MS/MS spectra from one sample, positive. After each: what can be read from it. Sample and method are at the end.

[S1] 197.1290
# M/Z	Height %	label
51.947	3
65.985	3
74.097	5	C4H12N+ (loss of C6H5NO2)
80.948	8
85.029	11	C4H5O2+ (loss of C6H12N2)
102.922	4
110.060	9	C6H8NO+ (loss of C4H9NO)
121.029	6
125.003	11
126.956	8
130.080	4
145.050	6
150.962	5
152.071	100	C8H10NO2+ (loss of C2H7N)
153.074	7
155.974	5
Assignment: Ion formula C10H17N2O2+; adduct and structure open. Confidence 0.97. RT = 44 s.
Ranked candidates for C10H13NO2 [M+NH4]+: 0.21 phenacetin, CCOc1ccc(NC(C)=O)cc1; 0.79 not listed

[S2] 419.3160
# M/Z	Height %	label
54.908	3
57.070	46	C4H9+
58.074	4
63.941	3
71.086	100	C5H11+
85.101	68	C6H13+
97.128	4
149.024	85	C8H5O3+
150.027	9
158.814	4
158.998	4
165.818	5
223.163	4
233.074	4
293.173	4
355.804	4
416.008	4
Assignment: Putatively Diisononyl phthalate (C26H42O4, [M+H]+): CC(C)CCCCCCOC(=O)c1ccccc1C(=O)OCCCCCCC(C)C Isomers are not excluded. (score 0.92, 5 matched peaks). RT = 462 s

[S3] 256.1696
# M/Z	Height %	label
59.897	5
117.070	13	C9H9+ (loss of C8H13NO)
121.065	7	C8H9O+ (loss of C9H13N)
123.925	6
135.062	6
140.949	7
147.081	11	C10H11O+ (loss of C7H11N)
148.112	79	C10H14N+ (loss of C7H8O)
167.086	14	C13H11+ (loss of C4H11NO)
180.840	6
180.847	6
200.787	7
232.182	7
236.198	8
256.170	100	C17H22NO+ (precursor)
Assignment: Ion formula C17H22NO+; adduct and structure open. Class: Phenol ethers. Confidence 0.98. RT = 217 s

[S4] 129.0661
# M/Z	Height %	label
83.061	100	C4H7N2+ (loss of CH2O2)
84.045	44	C4H6NO+ (loss of CH3NO)
84.081	19
129.066	42	C5H9N2O2+ (precursor)
Assignment: Ion formula C5H9N2O2+; adduct and structure open. Class: Carboxylic acids and derivatives. Confidence 1.00. RT = 15 s.
Ranked candidates: 0.30 Glutamine, NC(=O)CCC(N)C(=O)O as [M+H-H2O]+; 0.17 2-Amino-4-cyanobutanoic acid, N#CCCC(N)C(=O)O as [M+H]+; 0.06 5-amino-3,4-dihydro-2H-pyrrole-2-carboxylic acid, NC1=NC(C(=O)O)CC1 as [M+H]+; 0.47 not listed

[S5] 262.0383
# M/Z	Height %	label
80.948	7
90.977	8
97.978	4
108.045	53	C6H6NO+ (loss of C3H6O5S)
140.071	11	C7H10NO2+ (loss of C2H2O4S)
145.129	4
150.056	5	C8H8NO2+ (loss of CH4O4S)
165.924	6
173.165	4
182.082	100	C9H12NO3+ (loss of SO3)
183.085	14
185.831	5
212.252	5
262.039	9	C9H12NO6S+ (precursor)
Assignment: C9H12NO6S+; most likely C9H11NO6S as [M+H]+. No structure assigned. Confidence 0.98. RT = 52 s.
Ranked candidates for C9H11NO6S [M+H]+: 0.28 (4-acetamido-2-methoxyphenyl) hydrogen sulfate, COc1cc(NC(C)=O)ccc1OS(=O)(=O)O; 0.15 COc1ccc(NC(C)=O)cc1OS(=O)(=O)O (in silico); 0.57 not listed

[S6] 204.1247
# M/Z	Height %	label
68.050	22	C4H6N+ (loss of C6H8N4)
81.045	38	C4H5N2+ (loss of C6H9N3)
95.060	32	C5H7N2+ (loss of C5H7N3)
110.071	27	C5H8N3+ (loss of C5H6N2)
121.076	23	C7H9N2+ (loss of C3H5N3)
122.071	82	C6H8N3+ (loss of C4H6N2)
124.087	44	C6H10N3+ (loss of C4H4N2)
136.087	34	C7H10N3+ (loss of C3H4N2)
137.083	21	C6H9N4+ (loss of C4H5N)
161.083	40	C8H9N4+ (loss of C2H5N)
162.086	55
162.103	25	C9H12N3+ (loss of CH2N2)
163.098	97	C8H11N4+ (loss of C2H3N)
164.094	35	C7H10N5+ (loss of C3H4)
187.098	44	C10H11N4+ (loss of NH3)
188.094	22	C9H10N5+ (loss of CH4)
188.106	24	C10H12N4+•
204.125	100	C10H14N5+ (precursor)
Assignment: Ion formula C10H14N5+; adduct and structure open. Confidence 1.00. RT = 474 s

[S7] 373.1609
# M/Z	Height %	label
80.948	19
82.945	6
90.977	3
104.992	5
116.993	6	C2HN2O4+
135.003	5	C2H3N2O5+
141.019	4
152.071	100	C8H10NO2+
153.074	10
196.035	30
197.038	7
221.003	7	C5H5N2O8+ (loss of C11H20)
328.103	3
Assignment: C16H25N2O8+; most likely C16H21NO8 as [M+NH4]+. No structure assigned. Confidence 0.90. RT = 27 s.
Ranked candidates for C16H21NO8 [M+NH4]+: 0.15 CCOC(=O)C1OC(Oc2ccc(NC(C)=O)cc2)C(O)C(O)C1O (in silico); 0.07 CC(=O)Nc1ccc(OC2OC(COC(C)=O)C(O)C(O)C2O)cc1; 0.78 not listed

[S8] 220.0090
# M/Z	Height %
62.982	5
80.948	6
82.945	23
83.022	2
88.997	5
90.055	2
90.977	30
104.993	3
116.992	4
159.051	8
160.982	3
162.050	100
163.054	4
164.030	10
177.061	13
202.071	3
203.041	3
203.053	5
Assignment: Not annotated. RT = 19 s

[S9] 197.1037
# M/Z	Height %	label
56.050	13	C3H6N+ (loss of C5H7N3O2)
69.045	15	C3H5N2+ (loss of C5H8N2O2)
85.076	26	C4H9N2+ (loss of C4H4N2O2)
97.076	15	C5H9N2+ (loss of C3H4N2O2)
110.071	68	C5H8N3+ (loss of C3H5NO2)
111.092	28	C6H11N2+ (loss of C2H2N2O2)
112.087	42	C5H10N3+ (loss of C3H3NO2)
113.082	24	C4H9N4+ (loss of C4H4O2)
114.103	14	C5H12N3+ (loss of C3HNO2)
137.083	30	C6H9N4+ (loss of C2H4O2)
138.103	25	C7H12N3+ (loss of CHNO2)
151.098	100	C7H11N4+ (loss of CH2O2)
153.139	37
155.068	15
155.093	33	C6H11N4O+ (loss of C2H2O)
158.058	14
179.093	28	C8H11N4O+ (loss of H2O)
179.129	13
Assignment: Tentative composition C8H13N4O2+. Confidence 0.78. RT = 475 s

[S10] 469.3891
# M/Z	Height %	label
57.070	23	C4H9+
67.055	17	C5H7+
69.070	32	C5H9+
71.086	29	C5H11+
81.070	40	C6H9+
83.086	26	C6H11+
85.029	100	C4H5O2+
85.101	18	C6H13+
95.085	47	C7H11+
97.101	30	C7H13+
107.086	21	C8H11+
109.101	25	C8H13+
121.102	25	C9H13+
133.102	22	C10H13+
135.117	18	C10H15+
291.232	37
415.357	56	C28H47O2+ (loss of 3 H2O)
416.361	19
Assignment: Ion C28H53O5+; neutral C28H52O5, RDBE 3; structure open. RT = 418 s

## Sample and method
Organism or sample type: Homo sapiens
MS platform: Q Exactive
Material: serum
Dataset: U19 T1000 Serum Untargeted Metabolomics
Keywords: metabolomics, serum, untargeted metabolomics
